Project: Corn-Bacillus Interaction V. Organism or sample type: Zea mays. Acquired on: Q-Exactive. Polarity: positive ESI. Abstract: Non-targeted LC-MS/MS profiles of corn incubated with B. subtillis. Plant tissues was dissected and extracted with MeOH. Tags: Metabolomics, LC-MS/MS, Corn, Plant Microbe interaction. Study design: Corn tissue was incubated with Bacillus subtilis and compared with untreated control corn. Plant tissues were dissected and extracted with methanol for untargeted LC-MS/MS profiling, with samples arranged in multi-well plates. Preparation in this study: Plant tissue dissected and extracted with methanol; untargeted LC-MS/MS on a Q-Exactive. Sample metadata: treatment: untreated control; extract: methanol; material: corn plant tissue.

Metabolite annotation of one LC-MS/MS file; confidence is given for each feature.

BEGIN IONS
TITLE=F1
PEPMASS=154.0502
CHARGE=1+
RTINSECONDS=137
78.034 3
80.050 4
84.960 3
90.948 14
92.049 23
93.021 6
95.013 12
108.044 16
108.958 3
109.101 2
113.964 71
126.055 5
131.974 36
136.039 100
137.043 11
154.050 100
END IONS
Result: Likely formula C7H7NO3 ([M+H]+, ion C7H8NO3+).
Annotated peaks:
- m/z 154.050 C7H8NO3+ precursor
- m/z 136.039 C7H6NO2+ (loss of H2O)
- m/z 126.055 C6H8NO2+ (loss of CO)
- m/z 108.044 C6H6NO+ (loss of CH2O2)
- m/z 95.013 C5H3O2+ (loss of C2H5NO)
- m/z 92.049 C6H6N+ (loss of CH2O3)

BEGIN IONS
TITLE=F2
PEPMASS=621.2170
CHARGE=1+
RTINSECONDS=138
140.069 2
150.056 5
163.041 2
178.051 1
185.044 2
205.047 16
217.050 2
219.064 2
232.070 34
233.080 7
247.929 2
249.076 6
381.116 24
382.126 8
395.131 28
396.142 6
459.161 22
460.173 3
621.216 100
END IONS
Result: Likely formula C28H38O14 ([M+Na]+, ion C28H38NaO14+). Likely class: Lignan glycosides.
Chance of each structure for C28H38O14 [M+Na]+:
- COc1cc(C=CCO)cc(OC)c1OC(CO)C(O)c1cc(OC)c(OC2OC(CO)C(O)C(O)C2O)c(OC)c1 0.44
- COc1cc(C(O)C(COC2OC(CO)C(O)C(O)C2O)Oc2c(OC)cc(CC=CO)cc2OC)cc(OC)c1O 0.04
- COc1cc(OC(CO)C(O)c2cc(OC)c(OC3OC(CO)C(O)C(O)C3O)c(OC)c2)c(OC)cc1C=CCO 0.04
- none of these 0.48
Annotated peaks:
- m/z 621.216 C28H38NaO14+ precursor
- m/z 459.161 C22H28NaO9+
- m/z 396.142 C19H24O9+•
- m/z 395.131 C17H24NaO9+
- m/z 382.126 C18H22O9+•
- m/z 249.076 C13H13O5+
- m/z 233.080 C13H13O4+
- m/z 232.070 C11H13NaO4+•
- m/z 217.050 C12H9O4+
- m/z 205.047 C9H10NaO4+
- m/z 185.044 C8H9O5+

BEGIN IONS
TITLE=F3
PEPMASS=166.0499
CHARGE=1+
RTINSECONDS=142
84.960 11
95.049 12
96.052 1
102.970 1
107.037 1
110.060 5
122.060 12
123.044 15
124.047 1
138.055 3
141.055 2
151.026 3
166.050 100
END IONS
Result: Tentative: Coixol (C8H7NO3, [M+H]+), COc1ccc2[nH]c(=O)oc2c1, or a close isomer. Belongs to Organoheterocyclic compounds > Benzoxazoles.
Annotated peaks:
- m/z 166.050 C8H8NO3+ precursor
- m/z 151.026 C7H5NO3+•
- m/z 138.055 C7H8NO2+ (loss of CO)
- m/z 123.044 C7H7O2+ (loss of HNCO)
- m/z 122.060 C7H8NO+ (loss of CO2)
- m/z 110.060 C6H8NO+ (loss of C2O2)
- m/z 95.049 C6H7O+ (loss of C2HNO2)

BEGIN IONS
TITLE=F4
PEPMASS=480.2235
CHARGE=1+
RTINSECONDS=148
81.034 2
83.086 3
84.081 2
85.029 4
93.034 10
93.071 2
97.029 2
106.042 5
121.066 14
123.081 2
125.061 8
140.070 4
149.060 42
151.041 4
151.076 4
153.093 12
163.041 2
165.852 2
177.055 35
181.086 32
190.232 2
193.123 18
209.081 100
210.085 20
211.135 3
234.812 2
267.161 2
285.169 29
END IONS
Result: Likely formula C24H30O9 ([M+NH4]+, ion C24H34NO9+).
Annotated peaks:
- m/z 285.169 C15H25O5+
- m/z 209.081 C11H13O4+
- m/z 193.123 C12H17O2+
- m/z 181.086 C10H13O3+
- m/z 177.055 C10H9O3+
- m/z 149.060 C9H9O2+
- m/z 125.061 C7H9O2+
- m/z 93.034 C6H5O+
- m/z 85.029 C4H5O2+

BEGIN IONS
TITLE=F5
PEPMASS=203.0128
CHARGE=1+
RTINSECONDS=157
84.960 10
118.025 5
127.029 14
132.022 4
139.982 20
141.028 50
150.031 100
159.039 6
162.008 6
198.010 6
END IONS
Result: No confident match or formula.

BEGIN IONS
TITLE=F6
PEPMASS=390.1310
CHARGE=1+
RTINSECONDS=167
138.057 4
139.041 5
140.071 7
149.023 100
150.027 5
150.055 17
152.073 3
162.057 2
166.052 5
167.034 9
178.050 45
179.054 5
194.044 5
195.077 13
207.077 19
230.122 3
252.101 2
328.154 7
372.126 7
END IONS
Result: No annotation.

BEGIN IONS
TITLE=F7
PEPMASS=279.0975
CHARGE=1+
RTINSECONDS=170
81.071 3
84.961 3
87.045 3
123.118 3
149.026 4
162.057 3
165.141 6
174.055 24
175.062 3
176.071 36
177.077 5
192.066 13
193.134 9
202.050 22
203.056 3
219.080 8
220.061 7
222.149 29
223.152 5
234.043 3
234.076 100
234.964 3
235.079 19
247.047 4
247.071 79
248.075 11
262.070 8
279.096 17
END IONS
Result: Ion formula C13H15N2O5+; adduct and structure open.
Annotated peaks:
- m/z 279.096 C13H15N2O5+ precursor
- m/z 262.070 C13H12NO5+ (loss of NH3)
- m/z 247.071 C12H11N2O4+ (loss of CH4O)
- m/z 234.076 C12H12NO4+ (loss of CH3NO)
- m/z 220.061 C11H10NO4+ (loss of C2H5NO)
- m/z 202.050 C11H8NO3+ (loss of C2H7NO2)
- m/z 192.066 C10H10NO3+ (loss of C3H5NO2)
- m/z 176.071 C10H10NO2+
- m/z 174.055 C10H8NO2+

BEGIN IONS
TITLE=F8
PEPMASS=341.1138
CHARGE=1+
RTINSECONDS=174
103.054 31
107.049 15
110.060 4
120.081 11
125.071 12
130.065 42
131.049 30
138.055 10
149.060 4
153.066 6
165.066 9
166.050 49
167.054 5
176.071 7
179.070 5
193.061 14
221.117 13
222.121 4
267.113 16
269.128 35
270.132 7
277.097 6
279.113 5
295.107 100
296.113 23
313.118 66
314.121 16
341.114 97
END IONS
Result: Ion formula probably C18H17N2O5+.
Annotated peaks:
- m/z 341.114 C18H17N2O5+ precursor
- m/z 313.118 C17H17N2O4+ (loss of CO)
- m/z 295.107 C17H15N2O3+ (loss of CH2O2)
- m/z 279.113 C17H15N2O2+ (loss of CH2O3)
- m/z 277.097 C17H13N2O2+ (loss of CH2O2 + H2O)
- m/z 269.128 C16H17N2O2+ (loss of C2O3)
- m/z 267.113 C16H15N2O2+ (loss of C2H2O3)
- m/z 193.061 C9H9N2O3+
- m/z 179.070 C10H11O3+
- m/z 176.071 C10H10NO2+
- m/z 166.050 C8H8NO3+
- m/z 165.066 C8H9N2O2+
- m/z 153.066 C7H9N2O2+
- m/z 149.060 C9H9O2+
- m/z 138.055 C7H8NO2+
- m/z 131.049 C9H7O+
- m/z 130.065 C9H8N+
- m/z 125.071 C6H9N2O+
- m/z 120.081 C8H10N+
- m/z 110.060 C6H8NO+
- m/z 107.049 C7H7O+
- m/z 103.054 C8H7+

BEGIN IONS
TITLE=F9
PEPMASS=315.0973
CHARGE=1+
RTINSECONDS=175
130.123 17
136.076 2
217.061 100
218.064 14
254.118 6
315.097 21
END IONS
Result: Not annotated.

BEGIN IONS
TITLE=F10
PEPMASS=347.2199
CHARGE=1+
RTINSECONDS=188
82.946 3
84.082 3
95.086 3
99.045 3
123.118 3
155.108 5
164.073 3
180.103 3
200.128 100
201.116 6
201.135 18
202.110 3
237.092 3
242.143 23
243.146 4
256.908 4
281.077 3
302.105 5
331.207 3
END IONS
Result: Not annotated.

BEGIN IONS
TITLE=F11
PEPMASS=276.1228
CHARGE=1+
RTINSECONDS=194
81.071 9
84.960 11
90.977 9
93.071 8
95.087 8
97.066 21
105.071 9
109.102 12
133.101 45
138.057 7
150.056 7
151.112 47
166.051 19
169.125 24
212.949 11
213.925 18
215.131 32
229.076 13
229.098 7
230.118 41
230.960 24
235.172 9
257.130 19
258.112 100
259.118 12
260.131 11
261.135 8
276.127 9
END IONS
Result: Ion formula C15H18NO4+; adduct and structure open.
Annotated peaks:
- m/z 258.112 C15H16NO3+ (loss of H2O)
- m/z 230.118 C14H16NO2+ (loss of CH2O2)
- m/z 215.131 C14H17NO+•
- m/z 151.112 C10H15O+
- m/z 150.056 C8H8NO2+
- m/z 133.101 C10H13+
- m/z 109.102 C8H13+
- m/z 105.071 C8H9+
- m/z 97.066 C6H9O+
- m/z 93.071 C7H9+
- m/z 81.071 C6H9+

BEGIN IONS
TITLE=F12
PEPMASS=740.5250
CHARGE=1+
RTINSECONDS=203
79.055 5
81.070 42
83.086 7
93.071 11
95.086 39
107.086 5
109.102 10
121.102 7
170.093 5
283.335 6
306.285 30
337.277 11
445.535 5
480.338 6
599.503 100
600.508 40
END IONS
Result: PE 36:4, C41H74NO8P, [M+H]+; phosphatidylethanolamine by its class-specific fragments.
Annotated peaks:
- m/z 599.503 C39H67O4+
- m/z 337.277 C24H35N+•
- m/z 283.335 C20H43+
- m/z 170.093 C5H17NO3P+
- m/z 109.102 C8H13+
- m/z 107.086 C8H11+
- m/z 95.086 C7H11+
- m/z 93.071 C7H9+
- m/z 83.086 C6H11+
- m/z 81.070 C6H9+
- m/z 79.055 C6H7+

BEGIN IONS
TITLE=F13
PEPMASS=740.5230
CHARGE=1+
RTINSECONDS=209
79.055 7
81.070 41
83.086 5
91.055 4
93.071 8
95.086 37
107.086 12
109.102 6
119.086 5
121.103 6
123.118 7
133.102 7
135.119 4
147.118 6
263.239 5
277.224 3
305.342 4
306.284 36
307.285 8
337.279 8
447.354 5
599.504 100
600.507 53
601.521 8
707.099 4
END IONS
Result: PE 36:4, C41H74NO8P, [M+H]+; phosphatidylethanolamine by its class-specific fragments.
Annotated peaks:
- m/z 601.521 C39H69O4+
- m/z 599.504 C39H67O4+
- m/z 133.102 C10H13+
- m/z 123.118 C9H15+
- m/z 119.086 C9H11+
- m/z 107.086 C8H11+
- m/z 95.086 C7H11+
- m/z 93.071 C7H9+
- m/z 91.055 C7H7+
- m/z 83.086 C6H11+
- m/z 81.070 C6H9+
- m/z 79.055 C6H7+

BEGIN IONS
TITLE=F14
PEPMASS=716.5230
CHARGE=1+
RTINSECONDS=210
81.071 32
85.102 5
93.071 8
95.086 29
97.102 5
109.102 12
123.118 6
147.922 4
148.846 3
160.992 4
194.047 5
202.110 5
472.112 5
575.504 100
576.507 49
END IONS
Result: Lipid: PE 34:2 (C39H74NO8P, [M+H]+). Only the total of carbons and double bonds is known.
Annotated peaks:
- m/z 575.504 C37H67O4+
- m/z 109.102 C8H13+
- m/z 95.086 C7H11+
- m/z 93.071 C7H9+
- m/z 85.102 C6H13+

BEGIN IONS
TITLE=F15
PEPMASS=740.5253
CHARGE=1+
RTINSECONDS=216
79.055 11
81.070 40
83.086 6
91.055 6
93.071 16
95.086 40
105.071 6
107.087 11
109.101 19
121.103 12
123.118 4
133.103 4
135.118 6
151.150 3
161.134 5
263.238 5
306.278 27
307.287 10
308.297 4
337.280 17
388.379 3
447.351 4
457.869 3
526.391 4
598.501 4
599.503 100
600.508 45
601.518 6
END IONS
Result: Lipid: PE 36:4 (C41H74NO8P, [M+H]+).
Annotated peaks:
- m/z 601.518 C39H69O4+
- m/z 599.503 C39H67O4+
- m/z 306.278 C20H36NO+
- m/z 263.238 C18H31O+
- m/z 109.101 C8H13+
- m/z 105.071 C8H9+
- m/z 95.086 C7H11+
- m/z 93.071 C7H9+
- m/z 91.055 C7H7+
- m/z 83.086 C6H11+
- m/z 81.070 C6H9+
- m/z 79.055 C6H7+

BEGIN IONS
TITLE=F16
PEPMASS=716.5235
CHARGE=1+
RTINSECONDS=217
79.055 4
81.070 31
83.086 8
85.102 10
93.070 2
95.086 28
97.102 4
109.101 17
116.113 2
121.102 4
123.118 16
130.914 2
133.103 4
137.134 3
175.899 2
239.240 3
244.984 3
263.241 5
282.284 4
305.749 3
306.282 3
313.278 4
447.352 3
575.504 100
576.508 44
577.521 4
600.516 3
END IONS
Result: phosphatidylethanolamine; PE 34:2; C39H74NO8P; [M+H]+.
Annotated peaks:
- m/z 577.521 C37H69O4+
- m/z 575.504 C37H67O4+
- m/z 109.101 C8H13+
- m/z 97.102 C7H13+
- m/z 95.086 C7H11+
- m/z 85.102 C6H13+
- m/z 83.086 C6H11+
- m/z 81.070 C6H9+
- m/z 79.055 C6H7+

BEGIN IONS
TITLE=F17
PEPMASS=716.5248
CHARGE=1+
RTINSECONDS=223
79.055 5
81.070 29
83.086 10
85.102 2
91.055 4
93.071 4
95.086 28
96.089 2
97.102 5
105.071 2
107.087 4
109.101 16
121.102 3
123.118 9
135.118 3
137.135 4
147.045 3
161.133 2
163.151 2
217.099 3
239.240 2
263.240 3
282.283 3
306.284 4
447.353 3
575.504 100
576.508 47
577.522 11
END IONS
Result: PE 34:2, C39H74NO8P, [M+H]+; phosphatidylethanolamine by its class-specific fragments.
Annotated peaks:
- m/z 577.522 C37H69O4+
- m/z 575.504 C37H67O4+
- m/z 109.101 C8H13+
- m/z 107.087 C8H11+
- m/z 97.102 C7H13+
- m/z 95.086 C7H11+
- m/z 93.071 C7H9+
- m/z 91.055 C7H7+
- m/z 83.086 C6H11+
- m/z 81.070 C6H9+
- m/z 79.055 C6H7+

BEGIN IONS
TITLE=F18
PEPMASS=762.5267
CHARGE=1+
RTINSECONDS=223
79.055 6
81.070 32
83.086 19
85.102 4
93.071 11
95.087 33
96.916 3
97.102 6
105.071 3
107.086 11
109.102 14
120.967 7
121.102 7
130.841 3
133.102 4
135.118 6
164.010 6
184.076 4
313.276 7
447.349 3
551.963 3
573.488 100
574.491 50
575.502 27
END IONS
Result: PG 34:3, C40H73O10P, [M+NH4]+; phosphatidylglycerol (or its isomer BMP) by its class-specific fragments. Only the total of carbons and double bonds is known.
Annotated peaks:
- m/z 575.502 C37H67O4+
- m/z 573.488 C37H65O4+
- m/z 164.010 C4H7NO4P+
- m/z 135.118 C10H15+
- m/z 133.102 C10H13+
- m/z 121.102 C9H13+
- m/z 107.086 C8H11+
- m/z 97.102 C7H13+
- m/z 95.087 C7H11+
- m/z 93.071 C7H9+
- m/z 85.102 C6H13+
- m/z 83.086 C6H11+
- m/z 81.070 C6H9+
- m/z 79.055 C6H7+

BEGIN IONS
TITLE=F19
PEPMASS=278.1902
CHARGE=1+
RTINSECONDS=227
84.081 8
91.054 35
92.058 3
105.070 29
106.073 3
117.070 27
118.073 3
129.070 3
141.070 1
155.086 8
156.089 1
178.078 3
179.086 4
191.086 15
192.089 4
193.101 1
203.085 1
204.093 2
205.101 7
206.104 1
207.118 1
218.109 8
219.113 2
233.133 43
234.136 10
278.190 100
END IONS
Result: Ion formula C20H24N+; adduct and structure open. Likely class: Dibenzocycloheptenes.
Annotated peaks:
- m/z 278.190 C20H24N+ precursor
- m/z 233.133 C18H17+ (loss of C2H7N)
- m/z 218.109 C17H14+•
- m/z 205.101 C16H13+ (loss of C4H11N)
- m/z 191.086 C15H11+ (loss of C5H13N)
- m/z 179.086 C14H11+ (loss of C6H13N)
- m/z 155.086 C12H11+
- m/z 129.070 C10H9+
- m/z 117.070 C9H9+
- m/z 105.070 C8H9+
- m/z 91.054 C7H7+
- m/z 84.081 C5H10N+

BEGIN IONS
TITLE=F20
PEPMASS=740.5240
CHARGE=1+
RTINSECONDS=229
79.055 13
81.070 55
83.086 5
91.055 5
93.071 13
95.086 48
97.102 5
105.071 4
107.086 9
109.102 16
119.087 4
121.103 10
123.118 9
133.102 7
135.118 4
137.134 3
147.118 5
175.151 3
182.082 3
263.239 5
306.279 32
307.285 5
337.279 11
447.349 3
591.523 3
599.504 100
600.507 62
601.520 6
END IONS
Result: Lipid: PE 36:4 (C41H74NO8P, [M+H]+).
Annotated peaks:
- m/z 601.520 C39H69O4+
- m/z 599.504 C39H67O4+
- m/z 306.279 C20H36NO+
- m/z 123.118 C9H15+
- m/z 107.086 C8H11+
- m/z 97.102 C7H13+
- m/z 95.086 C7H11+
- m/z 93.071 C7H9+
- m/z 91.055 C7H7+
- m/z 83.086 C6H11+
- m/z 81.070 C6H9+
- m/z 79.055 C6H7+

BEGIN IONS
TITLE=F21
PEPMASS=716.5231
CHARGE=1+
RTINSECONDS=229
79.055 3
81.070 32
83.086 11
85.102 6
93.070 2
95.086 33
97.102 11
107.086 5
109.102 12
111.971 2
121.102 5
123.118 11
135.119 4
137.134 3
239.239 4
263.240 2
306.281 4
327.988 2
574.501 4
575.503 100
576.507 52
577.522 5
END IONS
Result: PE 34:2, C39H74NO8P, [M+H]+; phosphatidylethanolamine by its class-specific fragments. Only the total of carbons and double bonds is known.
Annotated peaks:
- m/z 577.522 C37H69O4+
- m/z 575.503 C37H67O4+
- m/z 107.086 C8H11+
- m/z 95.086 C7H11+
- m/z 85.102 C6H13+
- m/z 83.086 C6H11+
- m/z 81.070 C6H9+

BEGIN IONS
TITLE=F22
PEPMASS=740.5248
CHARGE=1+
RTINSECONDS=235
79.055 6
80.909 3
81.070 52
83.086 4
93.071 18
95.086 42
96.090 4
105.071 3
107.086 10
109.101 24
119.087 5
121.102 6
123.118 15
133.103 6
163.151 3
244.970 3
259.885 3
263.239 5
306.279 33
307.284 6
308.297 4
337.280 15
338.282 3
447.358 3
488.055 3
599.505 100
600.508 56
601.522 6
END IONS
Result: PE 36:4, C41H74NO8P, [M+H]+; phosphatidylethanolamine by its class-specific fragments.
Annotated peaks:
- m/z 601.522 C39H69O4+
- m/z 600.508 C35H71NO4P+
- m/z 599.505 C39H67O4+
- m/z 306.279 C20H36NO+
- m/z 121.102 C9H13+
- m/z 109.101 C8H13+
- m/z 107.086 C8H11+
- m/z 95.086 C7H11+
- m/z 93.071 C7H9+
- m/z 83.086 C6H11+
- m/z 81.070 C6H9+
- m/z 79.055 C6H7+
